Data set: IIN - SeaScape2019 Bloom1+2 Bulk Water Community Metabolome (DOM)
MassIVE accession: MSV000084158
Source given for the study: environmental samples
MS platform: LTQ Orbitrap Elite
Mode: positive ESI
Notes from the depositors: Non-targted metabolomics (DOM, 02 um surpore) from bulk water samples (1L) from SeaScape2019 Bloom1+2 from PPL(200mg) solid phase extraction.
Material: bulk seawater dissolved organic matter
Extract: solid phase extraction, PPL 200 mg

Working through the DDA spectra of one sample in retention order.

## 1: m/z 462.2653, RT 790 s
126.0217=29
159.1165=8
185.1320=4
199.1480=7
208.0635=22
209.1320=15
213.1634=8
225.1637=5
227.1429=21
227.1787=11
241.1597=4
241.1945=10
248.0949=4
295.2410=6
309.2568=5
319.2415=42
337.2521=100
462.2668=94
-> Best ion formula, uncertain: C26H40NO4S+.
Assigned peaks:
  462.2668: C26H40NO4S+ precursor
  337.2521: C24H33O+ loss of C2H7NO3S
  319.2415: C24H31+ loss of C2H9NO4S
  309.2568: C23H33+ loss of C3H7NO4S
  295.2410: C22H31+ loss of C4H9NO4S
  241.1945: C18H25+
  227.1787: C17H23+
  227.1429: C16H19O+
  225.1637: C17H21+
  213.1634: C16H21+
  209.1320: C16H17+
  208.0635: C7H14NO4S+
  199.1480: C15H19+
  185.1320: C14H17+
  159.1165: C12H15+
  126.0217: C2H8NO3S+

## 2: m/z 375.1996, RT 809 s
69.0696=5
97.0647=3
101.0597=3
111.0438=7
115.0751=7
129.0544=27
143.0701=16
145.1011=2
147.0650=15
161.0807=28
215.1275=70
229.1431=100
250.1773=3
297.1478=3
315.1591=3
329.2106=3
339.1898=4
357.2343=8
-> Likely formula C18H30O8 ([M+H]+, ion C18H31O8+). Class: Carboxylic acids and derivatives.
Assigned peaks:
  229.1431: C12H21O4+ loss of C6H10O4
  215.1275: C11H19O4+ loss of C7H12O4
  161.0807: C7H13O4+
  147.0650: C6H11O4+
  143.0701: C7H11O3+
  129.0544: C6H9O3+
  115.0751: C6H11O2+
  111.0438: C6H7O2+
  69.0696: C5H9+

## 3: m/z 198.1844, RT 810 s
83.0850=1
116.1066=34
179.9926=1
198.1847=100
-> Likely formula C12H23NO ([M+H]+, ion C12H24NO+).
Assigned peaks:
  198.1847: C12H24NO+ precursor
  116.1066: C6H14NO+ loss of C6H10

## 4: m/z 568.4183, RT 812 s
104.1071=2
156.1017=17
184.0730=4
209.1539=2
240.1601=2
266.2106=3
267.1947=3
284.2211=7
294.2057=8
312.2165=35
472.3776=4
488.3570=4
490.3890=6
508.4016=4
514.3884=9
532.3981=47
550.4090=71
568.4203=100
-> Best ion formula, uncertain: C32H58NO7+.
Assigned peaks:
  568.4203: C32H58NO7+ precursor
  550.4090: C32H56NO6+ loss of H2O
  532.3981: C32H54NO5+ loss of 2 H2O
  514.3884: C32H52NO4+ loss of 3 H2O
  490.3890: C30H52NO4+ loss of C2H6O3
  488.3570: C26H50NO7+ loss of C6H8
  472.3776: C30H50NO3+ loss of C2H8O4
  312.2165: C17H30NO4+
  294.2057: C17H28NO3+
  284.2211: C16H30NO3+
  267.1947: C16H27O3+
  266.2106: C16H28NO2+
  156.1017: C8H14NO2+

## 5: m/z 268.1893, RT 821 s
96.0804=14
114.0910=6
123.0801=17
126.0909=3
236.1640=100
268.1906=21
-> The ion is C15H26NO3+.
Assigned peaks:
  268.1906: C15H26NO3+ precursor
  236.1640: C14H22NO2+ loss of CH4O
  123.0801: C8H11O+ loss of C7H15NO2
  114.0910: C6H12NO+ loss of C9H14O2
  96.0804: C6H10N+ loss of C9H16O3

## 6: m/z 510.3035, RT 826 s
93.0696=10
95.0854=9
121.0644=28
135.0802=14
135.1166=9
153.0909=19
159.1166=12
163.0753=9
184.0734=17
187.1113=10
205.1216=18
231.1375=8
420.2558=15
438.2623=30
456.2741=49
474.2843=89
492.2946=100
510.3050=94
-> The ion is C27H44NO8+.
Assigned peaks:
  510.3050: C27H44NO8+ precursor
  492.2946: C27H42NO7+ loss of H2O
  474.2843: C27H40NO6+ loss of 2 H2O
  456.2741: C27H38NO5+ loss of 3 H2O
  438.2623: C27H36NO4+ loss of H8O4
  231.1375: C15H19O2+
  205.1216: C13H17O2+
  187.1113: C13H15O+
  184.0734: C9H12O4+•
  163.0753: C10H11O2+
  159.1166: C12H15+
  153.0909: C9H13O2+
  135.1166: C10H15+
  135.0802: C9H11O+
  121.0644: C8H9O+
  95.0854: C7H11+
  93.0696: C7H9+

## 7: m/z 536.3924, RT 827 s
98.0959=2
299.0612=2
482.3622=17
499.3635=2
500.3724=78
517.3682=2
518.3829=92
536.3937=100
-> The ion is C31H54NO6+.
Assigned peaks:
  536.3937: C31H54NO6+ precursor
  518.3829: C31H52NO5+ loss of H2O
  500.3724: C31H50NO4+ loss of 2 H2O
  482.3622: C31H48NO3+ loss of 3 H2O

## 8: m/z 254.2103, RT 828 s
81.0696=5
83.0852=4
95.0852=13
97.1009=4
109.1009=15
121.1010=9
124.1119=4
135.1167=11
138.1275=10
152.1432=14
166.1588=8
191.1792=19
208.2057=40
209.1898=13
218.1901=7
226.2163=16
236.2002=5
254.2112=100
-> The ion is C15H28NO2+.
Assigned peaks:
  254.2112: C15H28NO2+ precursor
  236.2002: C15H26NO+ loss of H2O
  226.2163: C14H28NO+ loss of CO
  218.1901: C15H24N+ loss of 2 H2O
  209.1898: C14H25O+ loss of CH3NO
  208.2057: C14H26N+ loss of CH2O2
  191.1792: C14H23+ loss of CH5NO2
  166.1588: C11H20N+ loss of C4H8O2
  152.1432: C10H18N+ loss of C5H10O2
  138.1275: C9H16N+ loss of C6H12O2
  135.1167: C10H15+ loss of C5H13NO2
  124.1119: C8H14N+ loss of C7H14O2
  121.1010: C9H13+ loss of C6H15NO2
  109.1009: C8H13+ loss of C7H15NO2
  97.1009: C7H13+ loss of C8H15NO2
  95.0852: C7H11+ loss of C8H17NO2
  83.0852: C6H11+ loss of C9H17NO2
  81.0696: C6H9+ loss of C9H19NO2

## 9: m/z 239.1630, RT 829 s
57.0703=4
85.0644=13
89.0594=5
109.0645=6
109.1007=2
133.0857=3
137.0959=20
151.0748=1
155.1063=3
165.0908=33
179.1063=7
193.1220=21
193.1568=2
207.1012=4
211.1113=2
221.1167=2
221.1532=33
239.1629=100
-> Likely formula C14H22O3 ([M+H]+, ion C14H23O3+).
Assigned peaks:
  239.1629: C14H23O3+ precursor
  221.1532: C14H21O2+ loss of H2O
  193.1220: C12H17O2+ loss of C2H6O
  179.1063: C11H15O2+ loss of C3H8O
  165.0908: C10H13O2+ loss of C4H10O
  155.1063: C9H15O2+ loss of C5H8O
  151.0748: C9H11O2+ loss of C5H12O
  137.0959: C9H13O+ loss of C5H10O2
  109.1007: C8H13+ loss of C6H10O3
  109.0645: C7H9O+ loss of C7H14O2
  85.0644: C5H9O+ loss of C9H14O2
  57.0703: C4H9+ loss of C10H14O3

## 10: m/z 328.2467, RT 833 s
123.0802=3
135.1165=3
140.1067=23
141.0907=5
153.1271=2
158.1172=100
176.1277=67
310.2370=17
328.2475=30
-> C18H33NO4, [M+H]+: CC(C)CC1NC(=O)CCCCCCCC(C)OC(=O)CC1O or an isomer (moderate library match).
Assigned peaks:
  328.2475: C18H34NO4+ precursor
  310.2370: C18H32NO3+ loss of H2O
  176.1277: C8H18NO3+ loss of C10H16O
  158.1172: C8H16NO2+ loss of C10H18O2
  140.1067: C8H14NO+ loss of C10H20O3
  135.1165: C10H15+ loss of C8H19NO4
  123.0802: C8H11O+

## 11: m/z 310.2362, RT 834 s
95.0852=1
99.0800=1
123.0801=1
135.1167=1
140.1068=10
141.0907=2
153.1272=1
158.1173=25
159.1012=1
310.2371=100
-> The ion is C18H32NO3+.
Assigned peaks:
  310.2371: C18H32NO3+ precursor
  158.1173: C8H16NO2+ loss of C10H16O
  141.0907: C8H13O2+ loss of C10H19NO
  140.1068: C8H14NO+ loss of C10H18O2

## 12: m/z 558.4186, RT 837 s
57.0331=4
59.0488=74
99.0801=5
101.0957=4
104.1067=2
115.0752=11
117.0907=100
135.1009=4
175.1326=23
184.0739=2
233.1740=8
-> C27H56O10, seen as [M+NH4]+; assigned to PPG (9), CC(O)COC(C)COC(C)COC(C)COC(C)COC(C)COC(C)COC(C)COC(C)CO. Class: Organooxygen compounds.
Chance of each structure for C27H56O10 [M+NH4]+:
  PPG (9), CC(O)COC(C)COC(C)COC(C)COC(C)COC(C)COC(C)COC(C)COC(C)CO, p=0.95
  something else, p=0.05
Assigned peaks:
  233.1740: C12H25O4+
  175.1326: C9H19O3+
  117.0907: C6H13O2+
  115.0752: C6H11O2+
  101.0957: C6H13O+
  99.0801: C6H11O+
  59.0488: C3H7O+
  57.0331: C3H5O+
